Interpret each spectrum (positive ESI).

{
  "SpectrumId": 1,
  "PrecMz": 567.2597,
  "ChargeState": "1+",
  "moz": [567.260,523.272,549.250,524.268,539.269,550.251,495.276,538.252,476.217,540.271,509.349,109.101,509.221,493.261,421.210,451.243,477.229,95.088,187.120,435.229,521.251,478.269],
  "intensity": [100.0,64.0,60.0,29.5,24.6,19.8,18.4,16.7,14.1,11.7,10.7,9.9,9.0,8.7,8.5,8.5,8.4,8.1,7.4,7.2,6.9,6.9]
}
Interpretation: Ion C33H35N4O5+, likely [M+H]+ of C33H34N4O5; structure open. Confidence 0.93. Eluted at 7.2 min.
Peak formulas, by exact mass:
- 567.260 = C33H35N4O5+ precursor
- 549.250 = C33H33N4O4+ (loss of H2O)
- 523.272 = C32H35N4O3+ (loss of CO2)
- 509.221 = C32H31NO5+•
- 495.276 = C31H35N4O2+ (loss of C2O3)
- 477.229 = C30H29N4O2+ (loss of C3H6O3)
- 476.217 = C27H30N3O5+ (loss of C6H5N)
- 421.210 = C25H29N2O4+
- 187.120 = C7H15N4O2+
- 109.101 = C8H13+

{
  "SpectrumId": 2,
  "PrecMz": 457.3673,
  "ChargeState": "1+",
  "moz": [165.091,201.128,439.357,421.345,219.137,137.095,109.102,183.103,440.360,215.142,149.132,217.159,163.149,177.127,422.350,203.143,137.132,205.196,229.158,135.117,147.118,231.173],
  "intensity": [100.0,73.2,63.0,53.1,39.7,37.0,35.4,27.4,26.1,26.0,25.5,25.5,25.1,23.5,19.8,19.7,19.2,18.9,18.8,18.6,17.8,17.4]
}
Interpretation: The ion is C30H49O3+. Confidence 1.00. Eluted at 7.3 min.
Peak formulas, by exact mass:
- 439.357 = C30H47O2+ (loss of H2O)
- 421.345 = C30H45O+ (loss of 2 H2O)
- 231.173 = C16H23O+
- 229.158 = C16H21O+
- 219.137 = C14H19O2+
- 217.159 = C15H21O+
- 215.142 = C15H19O+
- 203.143 = C14H19O+
- 201.128 = C14H17O+
- 177.127 = C12H17O+
- 165.091 = C10H13O2+
- 149.132 = C11H17+
- 137.132 = C10H17+
- 137.095 = C9H13O+
- 135.117 = C10H15+

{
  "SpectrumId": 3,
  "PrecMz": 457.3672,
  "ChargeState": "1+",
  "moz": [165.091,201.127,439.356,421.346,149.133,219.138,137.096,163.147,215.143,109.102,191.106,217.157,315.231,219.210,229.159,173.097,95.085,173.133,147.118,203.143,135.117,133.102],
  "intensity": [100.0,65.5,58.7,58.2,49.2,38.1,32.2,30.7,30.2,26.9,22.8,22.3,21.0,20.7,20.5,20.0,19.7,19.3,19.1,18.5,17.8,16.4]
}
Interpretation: The ion is C30H49O3+. Confidence 1.00. Eluted at 7.3 min.
Peak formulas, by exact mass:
- 439.356 = C30H47O2+ (loss of H2O)
- 421.346 = C30H45O+ (loss of 2 H2O)
- 315.231 = C21H31O2+
- 229.159 = C16H21O+
- 219.210 = C16H27+
- 219.138 = C14H19O2+
- 215.143 = C15H19O+
- 203.143 = C14H19O+
- 201.127 = C14H17O+
- 191.106 = C12H15O2+
- 173.133 = C13H17+
- 165.091 = C10H13O2+
- 163.147 = C12H19+
- 149.133 = C11H17+
- 137.096 = C9H13O+
- 135.117 = C10H15+
- 133.102 = C10H13+
- 95.085 = C7H11+

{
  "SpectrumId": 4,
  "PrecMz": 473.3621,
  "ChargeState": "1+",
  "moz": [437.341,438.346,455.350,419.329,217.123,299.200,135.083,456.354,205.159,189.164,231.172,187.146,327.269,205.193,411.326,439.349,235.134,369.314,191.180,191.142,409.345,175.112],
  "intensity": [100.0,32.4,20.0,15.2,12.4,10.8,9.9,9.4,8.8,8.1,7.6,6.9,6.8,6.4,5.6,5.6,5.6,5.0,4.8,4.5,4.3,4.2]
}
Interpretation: Ion C30H49O4+, likely [M+H]+ of C30H48O4; structure open. Confidence 0.98. Eluted at 7.3 min.
Peak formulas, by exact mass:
- 455.350 = C30H47O3+ (loss of H2O)
- 437.341 = C30H45O2+ (loss of 2 H2O)
- 419.329 = C30H43O+ (loss of 3 H2O)
- 411.326 = C28H43O2+ (loss of C2H6O2)
- 409.345 = C29H45O+ (loss of CH2O2 + H2O)
- 369.314 = C26H41O+
- 327.269 = C23H35O+
- 299.200 = C20H27O2+
- 235.134 = C14H19O3+
- 205.159 = C14H21O+
- 191.180 = C14H23+
- 191.142 = C13H19O+
- 189.164 = C14H21+
- 175.112 = C12H15O+

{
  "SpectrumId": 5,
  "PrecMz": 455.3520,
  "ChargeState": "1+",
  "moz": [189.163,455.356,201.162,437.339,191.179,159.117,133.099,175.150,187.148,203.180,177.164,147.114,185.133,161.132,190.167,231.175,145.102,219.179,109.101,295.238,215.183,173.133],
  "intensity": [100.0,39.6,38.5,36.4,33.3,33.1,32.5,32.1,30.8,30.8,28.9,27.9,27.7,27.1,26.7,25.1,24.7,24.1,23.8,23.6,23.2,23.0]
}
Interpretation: The ion is C30H47O3+. Class: Prenol lipids. Confidence 1.00. Eluted at 7.4 min.
Peak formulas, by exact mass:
- 455.356 = C30H47O3+ precursor
- 437.339 = C30H45O2+ (loss of H2O)
- 231.175 = C16H23O+
- 203.180 = C15H23+
- 191.179 = C14H23+
- 189.163 = C14H21+
- 187.148 = C14H19+
- 185.133 = C14H17+
- 177.164 = C13H21+
- 161.132 = C12H17+
- 159.117 = C12H15+
- 109.101 = C8H13+

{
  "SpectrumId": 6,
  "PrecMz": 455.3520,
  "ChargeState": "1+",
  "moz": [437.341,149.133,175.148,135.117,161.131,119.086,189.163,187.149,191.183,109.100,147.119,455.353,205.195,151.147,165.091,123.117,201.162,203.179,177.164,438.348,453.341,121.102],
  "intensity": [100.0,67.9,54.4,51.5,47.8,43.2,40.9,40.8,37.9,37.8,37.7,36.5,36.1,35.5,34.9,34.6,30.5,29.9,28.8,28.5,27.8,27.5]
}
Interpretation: The ion is C30H47O3+. Confidence 0.99. Eluted at 7.5 min.
Peak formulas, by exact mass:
- 455.353 = C30H47O3+ precursor
- 438.348 = C30H46O2+•
- 437.341 = C30H45O2+ (loss of H2O)
- 205.195 = C15H25+
- 203.179 = C15H23+
- 187.149 = C14H19+
- 177.164 = C13H21+
- 175.148 = C13H19+
- 165.091 = C10H13O2+
- 151.147 = C11H19+
- 149.133 = C11H17+
- 135.117 = C10H15+
- 123.117 = C9H15+
- 119.086 = C9H11+
- 109.100 = C8H13+

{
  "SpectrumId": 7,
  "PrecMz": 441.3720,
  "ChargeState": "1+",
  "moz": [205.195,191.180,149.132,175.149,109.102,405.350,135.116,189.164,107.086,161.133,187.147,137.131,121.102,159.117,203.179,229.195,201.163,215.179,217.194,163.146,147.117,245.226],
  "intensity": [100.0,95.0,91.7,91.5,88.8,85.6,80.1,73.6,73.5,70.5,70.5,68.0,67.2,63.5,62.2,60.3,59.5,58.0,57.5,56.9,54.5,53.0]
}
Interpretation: The ion is C30H49O2+. Confidence 1.00. Eluted at 7.6 min.
Peak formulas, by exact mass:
- 405.350 = C30H45+ (loss of 2 H2O)
- 245.226 = C18H29+
- 229.195 = C17H25+
- 217.194 = C16H25+
- 215.179 = C16H23+
- 205.195 = C15H25+
- 203.179 = C15H23+
- 201.163 = C15H21+
- 191.180 = C14H23+
- 189.164 = C14H21+
- 187.147 = C14H19+
- 175.149 = C13H19+
- 161.133 = C12H17+
- 159.117 = C12H15+
- 149.132 = C11H17+
- 147.117 = C11H15+
- 137.131 = C10H17+
- 135.116 = C10H15+
- 121.102 = C9H13+
- 109.102 = C8H13+
- 107.086 = C8H11+

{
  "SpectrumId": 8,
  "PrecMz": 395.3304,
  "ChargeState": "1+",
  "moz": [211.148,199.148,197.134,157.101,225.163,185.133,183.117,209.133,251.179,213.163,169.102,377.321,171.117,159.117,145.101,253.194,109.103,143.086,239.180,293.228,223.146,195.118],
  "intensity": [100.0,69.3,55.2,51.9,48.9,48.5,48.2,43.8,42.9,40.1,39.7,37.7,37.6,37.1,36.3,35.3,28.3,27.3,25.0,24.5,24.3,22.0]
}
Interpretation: The ion is C28H43O+. Class: Steroids and steroid derivatives. Confidence 1.00. Eluted at 7.9 min.
Ranked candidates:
- Cerevisterol, CC(C)C(C)C=CC(C)C1CCC2C3=CC(O)C4(O)CC(O)CCC4(C)C3CCC21C as [M+H-2H2O]+ 0.17
- ergosta-5,7,22,24(28)-tetraen-3beta-ol, C=C(C=CC(C)C1CCC2C3=CC=C4CC(O)CCC4(C)C3CCC21C)C(C)C as [M+H]+ 0.14
- 2beta,3beta,12alpha-trihydroxyergosta-7,22-diene, CC(C)C(C)C=CC(C)C1CCC2C3=CCC4CC(O)C(O)CC4(C)C3CC(O)C21C as [M+H-2H2O]+ 0.06
- none of these 0.63
Peak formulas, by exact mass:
- 377.321 = C28H41+ (loss of H2O)
- 253.194 = C19H25+
- 251.179 = C19H23+
- 239.180 = C18H23+
- 225.163 = C17H21+
- 213.163 = C16H21+
- 211.148 = C16H19+
- 209.133 = C16H17+
- 199.148 = C15H19+
- 185.133 = C14H17+
- 183.117 = C14H15+
- 171.117 = C13H15+
- 169.102 = C13H13+
- 159.117 = C12H15+
- 157.101 = C12H13+
- 145.101 = C11H13+
- 143.086 = C11H11+

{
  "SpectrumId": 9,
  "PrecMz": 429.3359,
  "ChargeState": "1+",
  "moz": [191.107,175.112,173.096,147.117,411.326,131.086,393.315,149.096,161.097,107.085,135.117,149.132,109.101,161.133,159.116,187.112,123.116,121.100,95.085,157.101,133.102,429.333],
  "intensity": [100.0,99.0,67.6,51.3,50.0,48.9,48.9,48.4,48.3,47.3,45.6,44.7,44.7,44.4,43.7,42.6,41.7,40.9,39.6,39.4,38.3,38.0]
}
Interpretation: Ion C28H45O3+, likely [M+H]+ of C28H44O3; structure open. Class: Steroids and steroid derivatives. Confidence 0.76. Eluted at 7.9 min.
Ranked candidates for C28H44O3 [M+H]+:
- Ergosterol peroxide, CC(C)C(C)C=CC(C)C1CCC2C1(C)CCC1C23C=CC2(CC(O)CCC12C)OO3 0.30
- CC(C)CC=CC(C)C1CCC2C1(C)CCC1C23C=CC2(CC(C)(O)CCC12C)OO3 0.09
- CC(C)C(C)C=CC(C)C1CCC2(C)C1CCC1C3(C)CCC(O)CC34C=CC12OO4 0.04
- none of these 0.57
Peak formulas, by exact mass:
- 429.333 = C28H45O3+ precursor
- 411.326 = C28H43O2+ (loss of H2O)
- 393.315 = C28H41O+ (loss of 2 H2O)
- 191.107 = C12H15O2+
- 187.112 = C13H15O+
- 175.112 = C12H15O+
- 173.096 = C12H13O+
- 161.097 = C11H13O+
- 159.116 = C12H15+
- 157.101 = C12H13+
- 149.132 = C11H17+
- 149.096 = C10H13O+
- 147.117 = C11H15+
- 135.117 = C10H15+
- 133.102 = C10H13+
- 131.086 = C10H11+
- 109.101 = C8H13+
- 107.085 = C8H11+
- 95.085 = C7H11+

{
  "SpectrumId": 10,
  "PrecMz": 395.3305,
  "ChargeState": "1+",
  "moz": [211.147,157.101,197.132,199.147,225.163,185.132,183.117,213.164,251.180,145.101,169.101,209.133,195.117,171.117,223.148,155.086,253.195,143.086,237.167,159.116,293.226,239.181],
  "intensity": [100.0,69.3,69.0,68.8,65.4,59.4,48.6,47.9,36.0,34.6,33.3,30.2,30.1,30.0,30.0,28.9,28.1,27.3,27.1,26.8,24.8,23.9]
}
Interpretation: The ion is C28H43O+. Class: Steroids and steroid derivatives. Confidence 1.00. Eluted at 7.9 min.
Ranked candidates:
- Cerevisterol, CC(C)C(C)C=CC(C)C1CCC2C3=CC(O)C4(O)CC(O)CCC4(C)C3CCC21C as [M+H-2H2O]+ 0.17
- ergosta-5,7,22,24(28)-tetraen-3beta-ol, C=C(C=CC(C)C1CCC2C3=CC=C4CC(O)CCC4(C)C3CCC21C)C(C)C as [M+H]+ 0.14
- 2beta,3beta,12alpha-trihydroxyergosta-7,22-diene, CC(C)C(C)C=CC(C)C1CCC2C3=CCC4CC(O)C(O)CC4(C)C3CC(O)C21C as [M+H-2H2O]+ 0.06
- none of these 0.63
Peak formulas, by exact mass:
- 293.226 = C22H29+
- 253.195 = C19H25+
- 251.180 = C19H23+
- 225.163 = C17H21+
- 223.148 = C17H19+
- 213.164 = C16H21+
- 211.147 = C16H19+
- 209.133 = C16H17+
- 199.147 = C15H19+
- 197.132 = C15H17+
- 195.117 = C15H15+
- 185.132 = C14H17+
- 183.117 = C14H15+
- 171.117 = C13H15+
- 169.101 = C13H13+
- 159.116 = C12H15+
- 157.101 = C12H13+
- 155.086 = C12H11+
- 145.101 = C11H13+
- 143.086 = C11H11+

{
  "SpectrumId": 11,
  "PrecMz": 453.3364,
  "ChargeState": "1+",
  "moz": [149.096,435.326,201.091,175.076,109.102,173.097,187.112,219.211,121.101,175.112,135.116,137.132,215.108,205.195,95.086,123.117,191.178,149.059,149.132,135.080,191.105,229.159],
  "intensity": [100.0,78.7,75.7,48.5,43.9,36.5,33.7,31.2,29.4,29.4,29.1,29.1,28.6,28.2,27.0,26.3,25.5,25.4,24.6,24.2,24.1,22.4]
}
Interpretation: Ion C30H45O3+, likely [M+H]+ of C30H44O3; structure open. Confidence 0.94. Eluted at 8.0 min.
Peak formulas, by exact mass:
- 435.326 = C30H43O2+ (loss of H2O)
- 229.159 = C16H21O+
- 219.211 = C16H27+
- 205.195 = C15H25+
- 201.091 = C13H13O2+
- 191.178 = C14H23+
- 187.112 = C13H15O+
- 175.112 = C12H15O+
- 175.076 = C11H11O2+
- 149.132 = C11H17+
- 149.096 = C10H13O+
- 149.059 = C9H9O2+
- 137.132 = C10H17+
- 135.116 = C10H15+
- 135.080 = C9H11O+
- 123.117 = C9H15+
- 121.101 = C9H13+
- 109.102 = C8H13+
- 95.086 = C7H11+

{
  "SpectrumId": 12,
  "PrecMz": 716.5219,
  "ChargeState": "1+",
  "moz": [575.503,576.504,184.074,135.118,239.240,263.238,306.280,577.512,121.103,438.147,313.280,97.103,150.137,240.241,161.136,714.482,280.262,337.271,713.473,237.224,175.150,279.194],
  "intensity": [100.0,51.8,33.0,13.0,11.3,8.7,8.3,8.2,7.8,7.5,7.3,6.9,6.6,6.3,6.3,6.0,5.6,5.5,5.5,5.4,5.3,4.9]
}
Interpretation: The ion is C39H75NO8P+. Class: Glycerophospholipids. Confidence 1.00. Eluted at 8.1 min.
Peak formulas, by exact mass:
- 575.503 = C37H67O4+
- 306.280 = C20H36NO+
- 279.194 = C17H27O3+
- 263.238 = C18H31O+
- 184.074 = C5H15NO4P+

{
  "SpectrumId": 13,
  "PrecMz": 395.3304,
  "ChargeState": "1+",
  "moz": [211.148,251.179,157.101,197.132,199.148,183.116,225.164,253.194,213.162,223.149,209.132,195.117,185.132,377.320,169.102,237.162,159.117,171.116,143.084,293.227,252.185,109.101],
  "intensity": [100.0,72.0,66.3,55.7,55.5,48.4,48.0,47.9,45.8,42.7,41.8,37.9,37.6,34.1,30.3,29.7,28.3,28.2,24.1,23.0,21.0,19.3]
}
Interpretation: The ion is C28H43O+. Confidence 1.00. Eluted at 8.1 min.
Ranked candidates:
- Cerevisterol, CC(C)C(C)C=CC(C)C1CCC2C3=CC(O)C4(O)CC(O)CCC4(C)C3CCC21C as [M+H-2H2O]+ 0.17
- ergosta-5,7,22,24(28)-tetraen-3beta-ol, C=C(C=CC(C)C1CCC2C3=CC=C4CC(O)CCC4(C)C3CCC21C)C(C)C as [M+H]+ 0.14
- 2beta,3beta,12alpha-trihydroxyergosta-7,22-diene, CC(C)C(C)C=CC(C)C1CCC2C3=CCC4CC(O)C(O)CC4(C)C3CC(O)C21C as [M+H-2H2O]+ 0.06
- none of these 0.63
Peak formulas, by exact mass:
- 377.320 = C28H41+ (loss of H2O)
- 293.227 = C22H29+
- 253.194 = C19H25+
- 251.179 = C19H23+
- 237.162 = C18H21+
- 225.164 = C17H21+
- 211.148 = C16H19+
- 209.132 = C16H17+
- 199.148 = C15H19+
- 197.132 = C15H17+
- 195.117 = C15H15+
- 185.132 = C14H17+
- 183.116 = C14H15+
- 171.116 = C13H15+
- 159.117 = C12H15+
- 157.101 = C12H13+
- 143.084 = C11H11+
- 109.101 = C8H13+

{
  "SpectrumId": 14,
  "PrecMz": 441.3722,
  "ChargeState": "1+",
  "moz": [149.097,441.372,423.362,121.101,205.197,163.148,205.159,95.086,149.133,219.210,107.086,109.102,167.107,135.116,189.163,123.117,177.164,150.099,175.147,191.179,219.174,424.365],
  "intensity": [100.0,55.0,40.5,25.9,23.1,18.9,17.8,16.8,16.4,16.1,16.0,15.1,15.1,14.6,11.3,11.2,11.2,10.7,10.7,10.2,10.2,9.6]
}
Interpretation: Ion C30H49O2+, likely [M+H]+ of C30H48O2; structure open. Class: Prenol lipids. Confidence 0.96. Eluted at 8.2 min.
Ranked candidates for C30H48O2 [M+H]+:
- 22-Hydoxy-2-hopen-1-one, CC(C)(O)C1CCC2(C)C1CCC1(C)C2CCC2C3(C)C(=O)C=CC(C)(C)C3CCC21C 0.10
- 11-oxo-beta-amyrin, CC1(C)CCC2(C)CCC3(C)C(=CC(=O)C4C5(C)CCC(O)C(C)(C)C5CCC43C)C2C1 0.06
- none of these 0.84
Peak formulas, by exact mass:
- 441.372 = C30H49O2+ precursor
- 423.362 = C30H47O+ (loss of H2O)
- 219.210 = C16H27+
- 219.174 = C15H23O+
- 205.159 = C14H21O+
- 191.179 = C14H23+
- 189.163 = C14H21+
- 177.164 = C13H21+
- 167.107 = C10H15O2+
- 163.148 = C12H19+
- 149.133 = C11H17+
- 149.097 = C10H13O+
- 135.116 = C10H15+
- 123.117 = C9H15+
- 121.101 = C9H13+
- 109.102 = C8H13+
- 107.086 = C8H11+
- 95.086 = C7H11+

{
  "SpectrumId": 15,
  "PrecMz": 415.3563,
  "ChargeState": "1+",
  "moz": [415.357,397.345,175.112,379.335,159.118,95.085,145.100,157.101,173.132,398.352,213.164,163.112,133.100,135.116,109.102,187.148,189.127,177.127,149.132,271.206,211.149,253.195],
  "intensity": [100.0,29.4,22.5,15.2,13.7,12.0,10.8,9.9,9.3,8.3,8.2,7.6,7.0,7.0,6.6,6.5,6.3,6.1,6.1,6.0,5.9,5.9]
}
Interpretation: The ion is C28H47O2+. Class: Steroids and steroid derivatives. Confidence 1.00. Eluted at 8.4 min.
Peak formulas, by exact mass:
- 415.357 = C28H47O2+ precursor
- 398.352 = C28H46O+•
- 397.345 = C28H45O+ (loss of H2O)
- 379.335 = C28H43+ (loss of 2 H2O)
- 271.206 = C19H27O+
- 213.164 = C16H21+
- 189.127 = C13H17O+
- 187.148 = C14H19+
- 177.127 = C12H17O+
- 175.112 = C12H15O+
- 173.132 = C13H17+
- 163.112 = C11H15O+
- 159.118 = C12H15+
- 157.101 = C12H13+
- 149.132 = C11H17+
- 135.116 = C10H15+
- 109.102 = C8H13+
- 95.085 = C7H11+

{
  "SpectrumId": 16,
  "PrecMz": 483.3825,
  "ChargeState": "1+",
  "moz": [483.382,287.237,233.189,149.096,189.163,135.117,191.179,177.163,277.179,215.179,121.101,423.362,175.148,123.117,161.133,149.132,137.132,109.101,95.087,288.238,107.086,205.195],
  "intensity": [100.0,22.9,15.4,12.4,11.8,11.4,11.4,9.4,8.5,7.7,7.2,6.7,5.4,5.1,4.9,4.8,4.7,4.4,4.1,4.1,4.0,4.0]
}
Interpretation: The ion is C32H51O3+. Class: Prenol lipids. Confidence 1.00. Eluted at 8.8 min.
Peak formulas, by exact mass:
- 483.382 = C32H51O3+ precursor
- 423.362 = C30H47O+ (loss of C2H4O2)
- 287.237 = C20H31O+
- 277.179 = C17H25O3+
- 233.189 = C16H25O+
- 215.179 = C16H23+
- 205.195 = C15H25+
- 191.179 = C14H23+
- 189.163 = C14H21+
- 177.163 = C13H21+
- 175.148 = C13H19+
- 161.133 = C12H17+
- 149.132 = C11H17+
- 149.096 = C10H13O+
- 137.132 = C10H17+
- 135.117 = C10H15+
- 123.117 = C9H15+
- 121.101 = C9H13+
- 109.101 = C8H13+
- 107.086 = C8H11+

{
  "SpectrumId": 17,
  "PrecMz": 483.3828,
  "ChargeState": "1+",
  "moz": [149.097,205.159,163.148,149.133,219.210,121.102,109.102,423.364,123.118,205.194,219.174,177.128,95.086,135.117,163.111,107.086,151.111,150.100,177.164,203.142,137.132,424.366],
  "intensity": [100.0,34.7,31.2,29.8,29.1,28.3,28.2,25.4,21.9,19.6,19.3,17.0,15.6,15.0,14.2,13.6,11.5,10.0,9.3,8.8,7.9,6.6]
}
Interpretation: Ion C32H51O3+, likely [M+H]+ of C32H50O3; structure open. Confidence 0.99. Eluted at 8.9 min.
Peak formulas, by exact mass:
- 423.364 = C30H47O+ (loss of C2H4O2)
- 219.210 = C16H27+
- 219.174 = C15H23O+
- 205.194 = C15H25+
- 205.159 = C14H21O+
- 203.142 = C14H19O+
- 177.164 = C13H21+
- 177.128 = C12H17O+
- 163.148 = C12H19+
- 163.111 = C11H15O+
- 151.111 = C10H15O+
- 149.133 = C11H17+
- 149.097 = C10H13O+
- 137.132 = C10H17+
- 135.117 = C10H15+
- 121.102 = C9H13+
- 109.102 = C8H13+
- 107.086 = C8H11+
- 95.086 = C7H11+

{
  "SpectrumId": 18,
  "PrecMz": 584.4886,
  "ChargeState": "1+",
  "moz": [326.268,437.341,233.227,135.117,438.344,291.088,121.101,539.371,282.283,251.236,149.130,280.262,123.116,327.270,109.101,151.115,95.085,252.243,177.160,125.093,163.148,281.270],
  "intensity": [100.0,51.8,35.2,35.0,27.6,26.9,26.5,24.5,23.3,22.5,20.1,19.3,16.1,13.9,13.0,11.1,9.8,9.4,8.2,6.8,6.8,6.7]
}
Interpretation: Ion C34H66NO6+, likely [M+H]+ of C34H65NO6; structure open. Class: Carboxylic acids and derivatives. Confidence 0.93. Eluted at 9.3 min.
Ranked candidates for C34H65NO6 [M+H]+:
- CC(C)CCCCCCCCCCCC(CC(=O)NCC(=O)O)OC(=O)CC(O)CCCCCCCCCC(C)C (in silico) 0.16
- none of these 0.84
Peak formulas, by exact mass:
- 326.268 = C19H36NO3+
- 280.262 = C18H34NO+
- 251.236 = C17H31O+
- 233.227 = C17H29+
- 163.148 = C12H19+
- 135.117 = C10H15+
- 123.116 = C9H15+
- 121.101 = C9H13+
- 109.101 = C8H13+
- 95.085 = C7H11+

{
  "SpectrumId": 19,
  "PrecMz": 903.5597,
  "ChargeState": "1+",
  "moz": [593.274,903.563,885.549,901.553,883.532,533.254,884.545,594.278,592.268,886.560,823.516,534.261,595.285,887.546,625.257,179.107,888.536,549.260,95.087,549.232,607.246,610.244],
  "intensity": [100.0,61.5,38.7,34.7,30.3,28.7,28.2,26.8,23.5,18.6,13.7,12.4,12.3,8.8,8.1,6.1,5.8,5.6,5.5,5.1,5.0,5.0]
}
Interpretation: Ion C55H75N4O7+, likely [M+H]+ of C55H74N4O7; structure open. Class: Tetrapyrroles and derivatives. Confidence 0.92. Eluted at 9.4 min.
Peak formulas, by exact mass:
- 903.563 = C55H75N4O7+ precursor
- 886.560 = C55H74N4O6+•
- 885.549 = C55H73N4O6+ (loss of H2O)
- 884.545 = C55H72N4O6+•
- 823.516 = C53H67N4O4+ (loss of C2H8O3)
- 607.246 = C36H35N2O7+
- 593.274 = C35H37N4O5+
- 592.268 = C37H38NO6+
- 549.232 = C29H33N4O7+
- 179.107 = C11H15O2+

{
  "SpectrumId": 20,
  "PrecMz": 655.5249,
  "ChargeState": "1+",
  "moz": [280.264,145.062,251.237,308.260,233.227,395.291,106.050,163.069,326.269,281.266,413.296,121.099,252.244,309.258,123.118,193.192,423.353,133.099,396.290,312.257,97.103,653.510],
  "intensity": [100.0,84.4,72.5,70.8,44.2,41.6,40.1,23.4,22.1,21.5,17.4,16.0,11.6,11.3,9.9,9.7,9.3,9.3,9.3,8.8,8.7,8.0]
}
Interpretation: Ion C37H71N2O7+, likely [M+H]+ of C37H70N2O7; structure open. Class: Carboxylic acids and derivatives. Confidence 0.98. Eluted at 9.4 min.
Ranked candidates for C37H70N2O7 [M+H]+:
- CC(C)CCCCCCCCCCCC(=O)OC(CCCCCCCCCCCC(C)C)CC(=O)NCC(=O)NC(CO)C(=O)O 0.49
- NAGlySer 15:0/17:0, CCCCCCCCCCCCCCC(=O)OC(CCCCCCCC)CCCCCCCC(=O)NCC(=O)NC(CO)C(=O)O 0.05
- none of these 0.46
Peak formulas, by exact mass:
- 395.291 = C22H39N2O4+
- 326.269 = C19H36NO3+
- 309.258 = C23H33+
- 280.264 = C18H34NO+
- 251.237 = C17H31O+
- 233.227 = C17H29+
- 106.050 = C3H8NO3+

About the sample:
Organism or sample type: Atta texana
Mass spectrometer: maXis
Material: ant trash material
Method: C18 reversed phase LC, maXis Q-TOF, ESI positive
Extract: dichloromethane-methanol (2:1)
Setting: trash location TM
Title: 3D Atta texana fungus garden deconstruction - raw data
